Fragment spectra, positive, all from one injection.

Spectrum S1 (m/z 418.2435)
strong (>30%): 224.1647 [C13H22NO2+ loss of C7H14O6] 206.1542 [C13H20NO+]
medium (5-30%): 238.1804 [C14H24NO2+ loss of C6H12O6] 294.1703 192.1384 [C12H18NO+] 201.1120 [C10H17O4+] 164.1071 [C10H14NO+] 103.0391 [C4H7O3+] 326.1967 [C17H28NO5+ loss of C3H8O3] 195.1380 [C12H19O2+]
What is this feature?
Tentative composition C20H36NO8+. Confidence 0.74. RT 8.0 min.

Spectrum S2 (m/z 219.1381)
strong (>30%): 163.0755 [C10H11O2+ loss of C4H8] 219.1378 [C14H19O2+ (precursor)] 121.0648 [C8H9O+ loss of C6H10O]
medium (5-30%): 157.1225 159.1170 [C12H15+ loss of C2H4O2] 161.0962 [C11H13O+ loss of C3H6O] 201.1275 [C14H17O+ loss of H2O]
weak (<5%): 93.0700 [C7H9+ loss of C7H10O2] 135.0806 [C9H11O+ loss of C5H8O] 159.0806
What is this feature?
Ion formula C14H19O2+; adduct and structure open. Confidence 1.00. RT 8.1 min.

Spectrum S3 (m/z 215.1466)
strong (>30%): 215.1466 [C12H23OS+ (precursor)]
medium (5-30%): 95.0856 [C7H11+ loss of C5H12OS] 109.1013 [C8H13+ loss of C4H10OS] 77.0058 [C2H5OS+ loss of C10H18] 83.0857 [C6H11+ loss of C6H12OS] 165.1639 [C12H21+ loss of H2OS]
weak (<5%): 91.0213 [C3H7OS+ loss of C9H16] 81.0701 [C6H9+ loss of C6H14OS] 97.1013 [C7H13+ loss of C5H10OS] 123.1169 [C9H15+ loss of C3H8OS]
What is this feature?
C12H23OS+; most likely C12H22OS as [M+H]+. No structure assigned. Confidence 0.92. RT 8.1 min.

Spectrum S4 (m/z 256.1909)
strong (>30%): 224.1647 [C13H22NO2+ loss of CH4O] 206.1541 [C13H20NO+ loss of CH6O2]
medium (5-30%): 164.1071
What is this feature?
C14H26NO3+; most likely C14H25NO3 as [M+H]+. No structure assigned. Confidence 0.96. RT 8.2 min.

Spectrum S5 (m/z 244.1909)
strong (>30%): 212.1645 [C12H22NO2+ loss of CH4O] 149.1326 [C11H17+ loss of C2H9NO3]
medium (5-30%): 166.1591 [C11H20N+ loss of C2H6O3] 167.1431 [C11H19O+ loss of C2H7NO2] 194.1540 [C12H20NO+ loss of CH6O2] 83.0857 [C6H11+ loss of C7H15NO3] 81.0701 [C6H9+ loss of C7H17NO3] 93.0699 [C7H9+ loss of C6H17NO3] 184.1697 [C11H22NO+ loss of C2H4O2] 159.1170 [C12H15+ loss of CH11NO3]
Which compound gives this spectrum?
C13H26NO3+; most likely C13H25NO3 as [M+H]+. No structure assigned. Likely class: Fatty Acyls. Confidence 1.00. RT 8.4 min.

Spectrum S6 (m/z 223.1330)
strong (>30%): 107.0856 [C8H11+ loss of C5H8O3] 125.0962 [C8H13O+ loss of C5H6O2] 181.1224 [C11H17O2+ loss of C2H2O] 163.1118 [C11H15O+ loss of C2H4O2] 83.0857 [C6H11+ loss of C7H8O3] 97.0285 [C5H5O2+ loss of C8H14O] 223.1336 [C13H19O3+ (precursor)]
medium (5-30%): 163.0578 121.1012 [C9H13+ loss of C4H6O3] 135.1169 [C10H15+ loss of C3H4O3]
Which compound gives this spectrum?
Ion formula C13H19O3+; adduct and structure open. Confidence 1.00. RT 8.5 min.

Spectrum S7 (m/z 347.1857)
strong (>30%): 347.1853 [C20H27O5+ (precursor)] 329.1749 [C20H25O4+ loss of H2O] 287.1644 [C18H23O3+ loss of C2H4O2]
medium (5-30%): 269.1537 [C18H21O2+ loss of C2H6O3] 301.1802 [C19H25O3+ loss of CH2O2] 283.1695 [C19H23O2+ loss of CH2O2 + H2O] 157.1012 [C12H13+ loss of C8H14O5] 171.1167 [C13H15+ loss of C7H12O5] 311.1641 [C20H23O3+ loss of 2 H2O] 159.1171 [C12H15+ loss of C8H12O5]
What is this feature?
Ion formula C20H27O5+; adduct and structure open. Confidence 1.00. RT 8.5 min.

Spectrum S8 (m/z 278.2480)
strong (>30%): 233.1902 [C16H25O+ loss of C2H7N] 278.2489 [C18H32NO+ (precursor)]
weak (<5%): 163.1119 [C11H15O+ loss of C7H17N] 177.1274
Annotation?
Ion formula C18H32NO+; adduct and structure open. Likely class: Benzene and substituted derivatives. Confidence 1.00. RT 8.2 min.

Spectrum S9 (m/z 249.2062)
strong (>30%): 115.1119 [C7H15O+ loss of C6H14O3] 173.1538 [C10H21O2+ loss of C3H8O2] 117.0911 [C6H13O2+ loss of C7H16O2]
medium (5-30%): 97.1013 [C7H13+ loss of C6H16O4] 189.0912 231.1380 189.1273 217.0867 161.0964 203.1433
Best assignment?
C13H29O4+; most likely C13H28O4 as [M+H]+. No structure assigned. Likely class: Organooxygen compounds. Confidence 0.99. RT 8.2 min.

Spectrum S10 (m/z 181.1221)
strong (>30%): 181.1223 [C11H17O2+ (precursor)]
medium (5-30%): 135.1168 [C10H15+ loss of CH2O2] 163.1118 [C11H15O+ loss of H2O] 107.0855 [C8H11+ loss of C3H6O2] 121.1012 [C9H13+ loss of C2H4O2] 145.1012 [C11H13+ loss of 2 H2O] 95.0855 [C7H11+ loss of C4H6O2]
weak (<5%): 123.0804 [C8H11O+ loss of C3H6O] 93.0699 [C7H9+ loss of C4H8O2] 139.0754 [C8H11O2+ loss of C3H6]
Which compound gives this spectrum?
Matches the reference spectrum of Dihydroactinidiolide. Formula C11H16O2, ion [M+H]+, structure CC1(C)CCCC2(C)OC(=O)C=C12. (Benzofurans). RT 8.0 min.

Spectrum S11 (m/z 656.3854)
strong (>30%): 99.0442 [C5H7O2+]
medium (5-30%): 133.0861 [C6H13O3+] 89.0599 [C4H9O2+] 303.1808 [C15H27O6+] 81.0701 [C6H9+] 99.0806 [C6H11O+] 87.0442 [C4H7O2+]
weak (<5%): 143.0705 [C7H11O3+] 489.2696
Annotation?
C30H58NO14+; most likely C30H54O14 as [M+NH4]+. No structure assigned. Likely class: Carboxylic acids and derivatives. Confidence 0.97. RT 8.4 min.

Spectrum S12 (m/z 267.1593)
strong (>30%): 165.1275 [C11H17O+ loss of C4H6O3] 267.1594 [C15H23O4+ (precursor)] 249.1488 [C15H21O3+ loss of H2O] 103.0391 [C4H7O3+ loss of C11H16O]
medium (5-30%): 193.0862 [C11H13O3+ loss of C4H10O] 95.0492 [C6H7O+ loss of C9H16O3] 139.0754 [C8H11O2+ loss of C7H12O2] 123.0805 [C8H11O+ loss of C7H12O3] 109.0649 [C7H9O+ loss of C8H14O3] 189.1275 [C13H17O+ loss of C2H6O3]
Identity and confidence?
Ion formula C15H23O4+; adduct and structure open. Confidence 1.00. RT 8.4 min.

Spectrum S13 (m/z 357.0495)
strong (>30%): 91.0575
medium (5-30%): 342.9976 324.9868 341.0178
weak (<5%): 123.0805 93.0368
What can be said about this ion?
No confident match or formula. RT 8.1 min.

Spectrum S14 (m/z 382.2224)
strong (>30%): 347.1869 [C20H27O5+ loss of H2O + NH3] 365.1976 [C20H29O6+ loss of NH3] 301.1810 [C19H25O3+ loss of CH7NO3] 329.1760 [C20H25O4+ loss of 2 H2O + NH3] 359.0284 319.1918 [C19H27O4+ loss of CH5NO2] 365.1593 231.1381 [C15H19O2+ loss of C5H13NO4] 287.1654 [C18H23O3+ loss of C2H9NO3] 83.0857 [C6H11+]
What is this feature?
C20H32NO6+; most likely C20H28O6 as [M+NH4]+. No structure assigned. Confidence 0.96. RT 8.1 min.

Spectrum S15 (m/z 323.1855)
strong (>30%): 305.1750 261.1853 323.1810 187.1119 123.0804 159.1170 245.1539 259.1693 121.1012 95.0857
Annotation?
Unknown. RT 8.4 min.

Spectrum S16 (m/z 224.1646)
strong (>30%): 224.1647 [C13H22NO2+ (precursor)] 206.1541 [C13H20NO+ loss of H2O]
medium (5-30%): 164.1071 [C10H14NO+ loss of C3H8O]
weak (<5%): 178.1226 [C11H16NO+ loss of C2H6O] 152.1071 [C9H14NO+ loss of C4H8O] 163.0993 150.0913 [C9H12NO+ loss of C4H10O] 136.0756
Best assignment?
Ion formula C13H22NO2+; adduct and structure open. Confidence 1.00. RT 8.2 min.

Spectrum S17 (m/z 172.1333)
strong (>30%): 109.1013 [C8H13+ loss of CH5NO2]
medium (5-30%): 155.1068 [C9H15O2+ loss of NH3] 119.0856 [C9H11+ loss of 2 H2O + NH3] 95.0856 [C7H11+ loss of C2H7NO2] 137.0962 [C9H13O+ loss of H2O + NH3] 81.0701 [C6H9+ loss of C3H9NO2] 83.0857 [C6H11+ loss of C3H7NO2]
weak (<5%): 111.0805
Identity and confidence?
C9H18NO2+; most likely C9H14O2 as [M+NH4]+. No structure assigned. Confidence 0.83. RT 8.1 min.

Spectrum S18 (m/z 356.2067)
strong (>30%): 321.1702 [C18H25O5+ loss of H2O + NH3] 195.1017 [C11H15O3+ loss of C7H15NO3] 169.0862 [C9H13O3+ loss of C9H17NO3] 111.0805 [C7H11O+] 339.1809 [C18H27O6+ loss of NH3] 307.1544 [C17H23O5+ loss of CH7NO] 289.1440 [C17H21O4+ loss of CH9NO2] 109.0649 [C7H9O+] 275.1646 [C17H23O3+ loss of CH7NO3] 261.1490 [C16H21O3+ loss of C2H9NO3]
Annotation?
C18H30NO6+; most likely C18H26O6 as [M+NH4]+. No structure assigned. Confidence 0.99. RT 8.0 min.

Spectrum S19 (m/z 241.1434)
strong (>30%): 123.0805 [C8H11O+ loss of C5H10O3] 183.1017 [C10H15O3+ loss of C3H6O] 109.0649 [C7H9O+ loss of C6H12O3] 149.0962 [C10H13O+ loss of C3H8O3] 121.1012 [C9H13+ loss of C4H8O4]
medium (5-30%): 163.1118 [C11H15O+ loss of C2H6O3] 127.0754 [C7H11O2+ loss of C6H10O2] 191.1067 [C12H15O2+ loss of CH6O2] 141.0910 [C8H13O2+ loss of C5H8O2] 145.1013 [C11H13+ loss of C2H8O4]
Annotation?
Ion formula C13H21O4+; adduct and structure open. Confidence 1.00. RT 7.9 min.

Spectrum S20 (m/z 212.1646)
strong (>30%): 212.1646 [C12H22NO2+ (precursor)] 166.1592 [C11H20N+ loss of CH2O2] 149.1326 [C11H17+ loss of CH5NO2] 83.0857 [C6H11+ loss of C6H11NO2]
medium (5-30%): 93.0700 [C7H9+ loss of C5H13NO2] 81.0701 [C6H9+ loss of C6H13NO2] 107.0856 [C8H11+ loss of C4H11NO2] 167.1431 [C11H19O+ loss of CH3NO] 184.1698 [C11H22NO+ loss of CO] 121.1013 [C9H13+ loss of C3H9NO2]
Annotation?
Ion formula C12H22NO2+; adduct and structure open. Confidence 1.00. RT 8.4 min.

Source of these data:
Source given for the study: environmental samples
Acquired on: Q Exactive
Study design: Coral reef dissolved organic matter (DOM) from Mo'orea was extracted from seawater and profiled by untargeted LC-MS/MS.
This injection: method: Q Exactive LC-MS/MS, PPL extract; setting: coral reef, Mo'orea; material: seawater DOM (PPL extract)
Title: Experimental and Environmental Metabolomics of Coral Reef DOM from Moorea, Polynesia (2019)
